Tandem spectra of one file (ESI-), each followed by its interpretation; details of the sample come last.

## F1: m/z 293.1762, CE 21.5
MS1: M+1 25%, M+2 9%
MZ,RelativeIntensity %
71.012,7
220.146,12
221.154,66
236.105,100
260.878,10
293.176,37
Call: Ion C17H25O4-, likely [M-H]- of C17H26O4; structure open. Estimated probability 0.99. Retention time: 15.4 min.
Structure candidates for C17H26O4 [M-H]-, most likely first: CC(C)(C)C1=CC(O)(CCC(=O)O)C=C(C(C)(C)C)C1=O, p=37% | CCOC(=O)C1=CC(O)(C(C)(C)C)C(=O)C(C(C)(C)C)=C1, p=4% | (3,5-ditert-butyl-4-hydroxyphenyl) 3-hydroxypropanoate, CC(C)(C)c1cc(OC(=O)CCO)cc(C(C)(C)C)c1O, p=4% | other, p=55%
Peaks: 293.176 C17H25O4- (precursor) | 236.105 C13H16O4-• | 221.154 C14H21O2- loss of C3H4O2 | 220.146 C14H20O2-•

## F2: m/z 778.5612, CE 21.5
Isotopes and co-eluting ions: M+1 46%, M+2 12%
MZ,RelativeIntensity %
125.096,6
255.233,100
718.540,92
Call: Lipid: PC 16:0_16:0 (C40H80NO8P, [M+HCOO]-). Retention time: 15.5 min.
Peaks: 718.540 C39H77NO8P- loss of C2H4O2 | 255.233 C16H31O2- | 125.096 C8H13O-

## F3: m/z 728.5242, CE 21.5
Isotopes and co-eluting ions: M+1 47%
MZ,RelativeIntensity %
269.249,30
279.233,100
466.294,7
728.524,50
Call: [M-H]- of PE 17:0_18:2, C40H76NO8P (rule-based lipid annotation). Double-bond positions are not determined. Retention time: 15.5 min.
Peaks: 728.524 C40H75NO8P- (precursor) | 466.294 C22H45NO7P- | 279.233 C18H31O2- | 269.249 C17H33O2-

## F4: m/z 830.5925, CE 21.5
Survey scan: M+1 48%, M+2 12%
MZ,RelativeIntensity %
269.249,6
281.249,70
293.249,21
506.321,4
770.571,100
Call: Fragments are those of a phosphatidylcholine. Mass fits PC 18:1_18:1, C44H84NO8P, as [M+HCOO]-. Retention time: 15.6 min.
Peaks: 770.571 C43H81NO8P- loss of C2H4O2 | 293.249 C19H33O2- | 281.249 C18H33O2- | 269.249 C17H33O2-

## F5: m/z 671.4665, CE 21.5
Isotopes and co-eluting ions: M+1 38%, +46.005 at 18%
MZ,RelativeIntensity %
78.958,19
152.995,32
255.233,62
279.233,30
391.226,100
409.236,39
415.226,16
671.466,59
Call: Fragments are those of a phosphatidic acid. Mass fits PA 16:0_18:2, C37H69O8P, as [M-H]-. Retention time: 15.6 min.
Peaks: 671.466 C37H68O8P- (precursor) | 415.226 C21H36O6P- | 409.236 C19H38O7P- | 391.226 C19H36O6P- | 279.233 C18H31O2- | 255.233 C16H31O2-

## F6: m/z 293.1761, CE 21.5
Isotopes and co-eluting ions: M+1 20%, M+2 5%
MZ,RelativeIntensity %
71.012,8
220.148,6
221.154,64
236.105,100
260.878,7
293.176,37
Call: Ion C17H25O4-, likely [M-H]- of C17H26O4; structure open. Estimated probability 0.99. Retention time: 15.6 min.
Structure candidates for C17H26O4 [M-H]-, most likely first: CC(C)(C)C1=CC(O)(CCC(=O)O)C=C(C(C)(C)C)C1=O, p=37% | CCOC(=O)C1=CC(O)(C(C)(C)C)C(=O)C(C(C)(C)C)=C1, p=4% | (3,5-ditert-butyl-4-hydroxyphenyl) 3-hydroxypropanoate, CC(C)(C)c1cc(OC(=O)CCO)cc(C(C)(C)C)c1O, p=4% | other, p=55%
Peaks: 293.176 C17H25O4- (precursor) | 236.105 C13H16O4-• | 221.154 C14H21O2- loss of C3H4O2

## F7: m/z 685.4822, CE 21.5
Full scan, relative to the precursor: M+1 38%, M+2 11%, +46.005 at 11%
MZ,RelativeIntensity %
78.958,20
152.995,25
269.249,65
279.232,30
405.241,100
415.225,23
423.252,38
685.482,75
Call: PA 17:0_18:2, C38H71O8P, [M-H]-; phosphatidic acid by its class-specific fragments. Chain lengths come from the fragments; sn-positions and double-bond positions are open. Retention time: 15.7 min.
Peaks: 685.482 C38H70O8P- (precursor) | 423.252 C20H40O7P- | 415.225 C21H36O6P- | 405.241 C20H38O6P- | 279.232 C18H31O2- | 269.249 C17H33O2-

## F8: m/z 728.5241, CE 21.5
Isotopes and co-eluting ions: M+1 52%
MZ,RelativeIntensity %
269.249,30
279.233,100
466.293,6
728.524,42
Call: [M-H]- of PE 17:0_18:2, C40H76NO8P (rule-based lipid annotation). Retention time: 15.7 min.
Peaks: 728.524 C40H75NO8P- (precursor) | 466.293 C22H45NO7P- | 279.233 C18H31O2- | 269.249 C17H33O2-

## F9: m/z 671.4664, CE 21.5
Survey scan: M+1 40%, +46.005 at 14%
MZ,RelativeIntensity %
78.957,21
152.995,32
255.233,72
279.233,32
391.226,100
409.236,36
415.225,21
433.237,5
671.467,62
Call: Head-group and chain ions give phosphatidic acid: PA 16:0_18:2, C37H69O8P, [M-H]-. Double-bond positions are not determined. Retention time: 15.8 min.
Peaks: 671.467 C37H68O8P- (precursor) | 433.237 C21H38O7P- | 415.225 C21H36O6P- | 409.236 C19H38O7P- | 391.226 C19H36O6P- | 279.233 C18H31O2- | 255.233 C16H31O2-

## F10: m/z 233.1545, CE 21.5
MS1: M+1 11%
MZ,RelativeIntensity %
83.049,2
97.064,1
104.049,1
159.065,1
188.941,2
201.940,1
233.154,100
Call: No confident match or formula. Retention time: 15.8 min.

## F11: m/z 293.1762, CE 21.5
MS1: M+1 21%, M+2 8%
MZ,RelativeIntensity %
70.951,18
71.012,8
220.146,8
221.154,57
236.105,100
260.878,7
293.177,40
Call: Ion C17H25O4-, likely [M-H]- of C17H26O4; structure open. Estimated probability 0.99. Retention time: 15.8 min.
Structure candidates for C17H26O4 [M-H]-, most likely first: CC(C)(C)C1=CC(O)(CCC(=O)O)C=C(C(C)(C)C)C1=O, p=37% | CCOC(=O)C1=CC(O)(C(C)(C)C)C(=O)C(C(C)(C)C)=C1, p=4% | (3,5-ditert-butyl-4-hydroxyphenyl) 3-hydroxypropanoate, CC(C)(C)c1cc(OC(=O)CCO)cc(C(C)(C)C)c1O, p=4% | other, p=55%
Peaks: 293.177 C17H25O4- (precursor) | 236.105 C13H16O4-• | 221.154 C14H21O2- loss of C3H4O2

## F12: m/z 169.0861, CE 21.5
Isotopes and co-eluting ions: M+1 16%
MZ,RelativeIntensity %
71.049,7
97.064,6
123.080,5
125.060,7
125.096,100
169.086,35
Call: Unknown. Retention time: 15.9 min.

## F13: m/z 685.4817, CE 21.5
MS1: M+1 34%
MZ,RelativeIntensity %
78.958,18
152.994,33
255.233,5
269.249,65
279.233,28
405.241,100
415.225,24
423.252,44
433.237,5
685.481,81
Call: Level 3: PA 17:0_18:2 | C38H71O8P | [M-H]-. Retention time: 15.9 min.
Peaks: 685.481 C38H70O8P- (precursor) | 433.237 C21H38O7P- | 423.252 C20H40O7P- | 415.225 C21H36O6P- | 405.241 C20H38O6P- | 279.233 C18H31O2- | 269.249 C17H33O2- | 255.233 C16H31O2-

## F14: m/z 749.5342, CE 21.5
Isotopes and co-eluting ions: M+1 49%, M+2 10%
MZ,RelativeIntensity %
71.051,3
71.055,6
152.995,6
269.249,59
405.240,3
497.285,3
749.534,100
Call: Fragments are those of a phosphatidylglycerol (or its isomer BMP). Mass fits PG 17:0_17:0, C40H79O10P, as [M-H]-. The spectrum gives chain length, not branching or attachment site. Retention time: 15.9 min.
Peaks: 749.534 C40H78O10P- (precursor) | 405.240 C20H38O6P- | 269.249 C17H33O2- | 152.995 C3H6O5P- | 71.051 C4H7O-

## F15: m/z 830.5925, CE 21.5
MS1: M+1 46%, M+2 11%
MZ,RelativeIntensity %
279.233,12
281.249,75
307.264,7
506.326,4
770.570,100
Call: Head-group and chain ions give phosphatidylcholine: PC 18:1_18:1, C44H84NO8P, [M+HCOO]-. Retention time: 16.0 min.
Peaks: 770.570 C43H81NO8P- loss of C2H4O2 | 506.326 C25H49NO7P- | 307.264 C20H35O2- | 281.249 C18H33O2- | 279.233 C18H31O2-

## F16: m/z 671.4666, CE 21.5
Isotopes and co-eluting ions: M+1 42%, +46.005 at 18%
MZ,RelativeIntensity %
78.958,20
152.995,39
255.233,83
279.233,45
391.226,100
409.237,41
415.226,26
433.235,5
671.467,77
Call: PA 16:0_18:2, C37H69O8P, [M-H]-; phosphatidic acid by its class-specific fragments. Retention time: 16.0 min.
Peaks: 671.467 C37H68O8P- (precursor) | 433.235 C21H38O7P- | 415.226 C21H36O6P- | 409.237 C19H38O7P- | 391.226 C19H36O6P- | 279.233 C18H31O2- | 255.233 C16H31O2- | 152.995 C3H6O5P-

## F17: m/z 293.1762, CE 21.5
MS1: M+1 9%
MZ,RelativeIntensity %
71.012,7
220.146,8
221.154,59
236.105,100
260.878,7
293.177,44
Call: Ion C17H25O4-, likely [M-H]- of C17H26O4; structure open. Estimated probability 0.99. Retention time: 16.0 min.
Structure candidates for C17H26O4 [M-H]-, most likely first: CC(C)(C)C1=CC(O)(CCC(=O)O)C=C(C(C)(C)C)C1=O, p=37% | CCOC(=O)C1=CC(O)(C(C)(C)C)C(=O)C(C(C)(C)C)=C1, p=4% | (3,5-ditert-butyl-4-hydroxyphenyl) 3-hydroxypropanoate, CC(C)(C)c1cc(OC(=O)CCO)cc(C(C)(C)C)c1O, p=4% | other, p=55%
Peaks: 293.177 C17H25O4- (precursor) | 236.105 C13H16O4-• | 221.154 C14H21O2- loss of C3H4O2

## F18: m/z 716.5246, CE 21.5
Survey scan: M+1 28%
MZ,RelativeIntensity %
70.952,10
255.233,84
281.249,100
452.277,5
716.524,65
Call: Lipid: PE 16:0_18:1 (C39H76NO8P, [M-H]-). Retention time: 16.0 min.
Peaks: 716.524 C39H75NO8P- (precursor) | 452.277 C21H43NO7P- | 281.249 C18H33O2- | 255.233 C16H31O2-

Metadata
Organism or sample type: Solanum lycopersicum
Instrument: Thermo Q Exactive Plus Orbitrap
Study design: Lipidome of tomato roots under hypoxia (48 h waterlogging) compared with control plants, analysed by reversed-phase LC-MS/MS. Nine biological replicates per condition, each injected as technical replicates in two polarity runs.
Sample metadata: method: C30 reversed phase, negative mode; treatment: hypoxia (48 h waterlogging); material: roots; extract: isopropanol/chloroform/methanol lipid extraction; strain: Moneymaker
Data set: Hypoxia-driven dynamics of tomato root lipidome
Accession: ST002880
